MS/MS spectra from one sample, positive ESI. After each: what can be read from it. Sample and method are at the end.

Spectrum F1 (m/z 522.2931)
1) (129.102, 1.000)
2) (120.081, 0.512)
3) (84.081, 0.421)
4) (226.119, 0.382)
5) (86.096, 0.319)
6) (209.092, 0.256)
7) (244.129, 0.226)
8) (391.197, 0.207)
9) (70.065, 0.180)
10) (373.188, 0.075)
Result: C25H40N5O7+; most likely C25H39N5O7 as [M+H]+. No structure assigned. Likely class: Polypeptides. Confidence 0.98. RT 186 s.
Assigned peaks: 70.065 = C4H8N+ | 84.081 = C5H10N+ | 86.096 = C5H12N+ | 120.081 = C8H10N+ | 129.102 = C6H13N2O+ | 209.092 = C10H13N2O3+ | 226.119 = C10H16N3O3+ | 244.129 = C10H18N3O4+ | 391.197 = C19H27N4O5+
Structure candidates for C25H39N5O7 [M+H]+, most likely first: 5% CC(C)CC(NC(=O)C(Cc1ccccc1)NC(=O)C(CCCCN)NC(=O)C(N)CC(=O)O)C(=O)O (in silico) | 5% CCC(C)C(NC(=O)C(Cc1ccccc1)NC(=O)C(CCCCN)NC(=O)C(N)CC(=O)O)C(=O)O (in silico) | 90% not listed

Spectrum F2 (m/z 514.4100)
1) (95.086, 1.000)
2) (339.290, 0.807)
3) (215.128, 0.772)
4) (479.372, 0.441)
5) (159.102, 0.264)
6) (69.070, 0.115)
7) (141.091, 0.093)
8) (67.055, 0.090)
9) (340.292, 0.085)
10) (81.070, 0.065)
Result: Level 4: C29H56NO6+. RT 529 s.
Assigned peaks: 67.055 = C5H7+ | 69.070 = C5H9+ | 81.070 = C6H9+ | 95.086 = C7H11+ | 141.091 = C8H13O2+ | 159.102 = C8H15O3+ | 215.128 = C11H19O4+ | 339.290 = C21H39O3+ | 479.372 = C29H51O5+ (loss of H2O + NH3)

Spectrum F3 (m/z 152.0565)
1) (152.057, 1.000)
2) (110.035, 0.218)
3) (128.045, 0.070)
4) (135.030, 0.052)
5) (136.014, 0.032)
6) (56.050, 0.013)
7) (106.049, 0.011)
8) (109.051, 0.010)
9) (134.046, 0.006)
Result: guanine, C5H5N5O, [M+H]+, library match (level 2). SMILES n1c[nH]c2c(=O)nc(N)[nH]c12. RT 19 s.
Assigned peaks: 109.051 = C4H5N4+ (loss of HNCO) | 110.035 = C4H4N3O+ (loss of CH2N2) | 134.046 = C5H4N5+ (loss of H2O) | 135.030 = C5H3N4O+ (loss of NH3) | 152.057 = C5H6N5O+ precursor

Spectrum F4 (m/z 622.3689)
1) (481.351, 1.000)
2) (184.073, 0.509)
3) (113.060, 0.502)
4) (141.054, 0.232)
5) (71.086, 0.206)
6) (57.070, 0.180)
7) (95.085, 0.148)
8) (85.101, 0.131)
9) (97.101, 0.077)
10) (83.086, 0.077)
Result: Ion formula C30H57NO10P+; adduct and structure open. Confidence 0.92. RT 449 s.
Assigned peaks: 57.070 = C4H9+ | 71.086 = C5H11+ | 83.086 = C6H11+ | 85.101 = C6H13+ | 95.085 = C7H11+ | 97.101 = C7H13+ | 113.060 = C6H9O2+ | 141.054 = C7H9O3+ | 184.073 = C5H15NO4P+ | 481.351 = C28H49O6+

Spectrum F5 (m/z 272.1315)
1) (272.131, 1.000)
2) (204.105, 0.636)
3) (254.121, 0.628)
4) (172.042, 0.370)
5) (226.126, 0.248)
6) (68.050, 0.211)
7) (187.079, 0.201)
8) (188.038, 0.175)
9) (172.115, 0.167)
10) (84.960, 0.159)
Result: Ion formula C13H22NO3S+; adduct and structure open. Confidence 0.91. RT 189 s.
Assigned peaks: 68.050 = C4H6N+ | 172.042 = C7H10NO2S+ | 172.115 = C9H18NS+ | 187.079 = C9H15O2S+ (loss of C4H7NO) | 188.038 = C7H10NO3S+ (loss of C6H12) | 204.105 = C9H18NO2S+ (loss of C4H4O) | 226.126 = C12H20NOS+ (loss of CH2O2) | 254.121 = C13H20NO2S+ (loss of H2O) | 272.131 = C13H22NO3S+ precursor

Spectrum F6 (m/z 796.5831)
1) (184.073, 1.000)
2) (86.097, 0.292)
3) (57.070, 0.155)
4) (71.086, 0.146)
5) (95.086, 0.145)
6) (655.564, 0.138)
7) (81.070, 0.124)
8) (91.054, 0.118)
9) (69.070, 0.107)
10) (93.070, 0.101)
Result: Ion formula C45H83NO8P+; adduct and structure open. Confidence 0.94. RT 466 s.
Assigned peaks: 57.070 = C4H9+ | 69.070 = C5H9+ | 71.086 = C5H11+ | 81.070 = C6H9+ | 86.097 = C5H12N+ | 91.054 = C7H7+ | 93.070 = C7H9+ | 95.086 = C7H11+ | 184.073 = C5H15NO4P+ | 655.564 = C43H75O4+

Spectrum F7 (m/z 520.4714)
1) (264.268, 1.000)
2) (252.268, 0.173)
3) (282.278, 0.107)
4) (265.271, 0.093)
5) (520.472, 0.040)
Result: Cer 18:1;O2/15:2, C33H61NO3, [M+H]+; ceramide by its class-specific fragments. RT 534 s.
Assigned peaks: 252.268 = C17H34N+ | 264.268 = C18H34N+ | 520.472 = C33H62NO3+ precursor

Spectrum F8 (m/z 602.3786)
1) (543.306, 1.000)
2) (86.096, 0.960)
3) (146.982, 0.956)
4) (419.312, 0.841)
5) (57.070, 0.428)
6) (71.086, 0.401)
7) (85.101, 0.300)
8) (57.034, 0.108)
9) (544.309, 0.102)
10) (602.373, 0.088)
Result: [M+Na]+ of PC 21:0, C29H58NO8P. Confidence 0.93. RT 408 s.
Assigned peaks: 57.034 = C3H5O+ | 57.070 = C4H9+ | 71.086 = C5H11+ | 85.101 = C6H13+ | 86.096 = C5H12N+ | 146.982 = C2H5NaO4P+ | 419.312 = C24H44NaO4+ | 543.306 = C26H49NaO8P+ (loss of C3H9N) | 602.373 = C29H58NNaO8P+ precursor

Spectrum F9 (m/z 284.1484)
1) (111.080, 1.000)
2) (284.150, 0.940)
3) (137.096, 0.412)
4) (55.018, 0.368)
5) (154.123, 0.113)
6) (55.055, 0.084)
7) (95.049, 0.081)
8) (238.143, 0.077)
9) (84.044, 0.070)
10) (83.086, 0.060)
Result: Best ion formula, uncertain: C14H22NO5+. Confidence 0.74. RT 242 s.
Assigned peaks: 55.018 = C3H3O+ | 55.055 = C4H7+ | 83.086 = C6H11+ | 84.044 = C4H6NO+ | 95.049 = C6H7O+ | 111.080 = C7H11O+ | 137.096 = C9H13O+ | 154.123 = C9H16NO+ | 238.143 = C13H20NO3+ (loss of CH2O2) | 284.150 = C14H22NO5+ precursor

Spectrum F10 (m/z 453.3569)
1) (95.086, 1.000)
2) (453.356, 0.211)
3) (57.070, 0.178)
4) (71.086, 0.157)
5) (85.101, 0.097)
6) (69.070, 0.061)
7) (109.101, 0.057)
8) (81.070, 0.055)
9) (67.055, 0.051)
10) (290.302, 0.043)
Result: Best ion formula, uncertain: C27H49O5+. Confidence 0.53. RT 522 s.
Assigned peaks: 57.070 = C4H9+ | 67.055 = C5H7+ | 69.070 = C5H9+ | 71.086 = C5H11+ | 81.070 = C6H9+ | 85.101 = C6H13+ | 95.086 = C7H11+ | 109.101 = C8H13+ | 453.356 = C27H49O5+ precursor

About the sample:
Species: Mus musculus
Acquired on: Q Exactive
Preparation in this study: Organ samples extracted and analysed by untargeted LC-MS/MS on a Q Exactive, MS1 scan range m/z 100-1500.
Sex: female
Material: thymus
Data set: ABX 3D Mouse Plates 22-28
MassIVE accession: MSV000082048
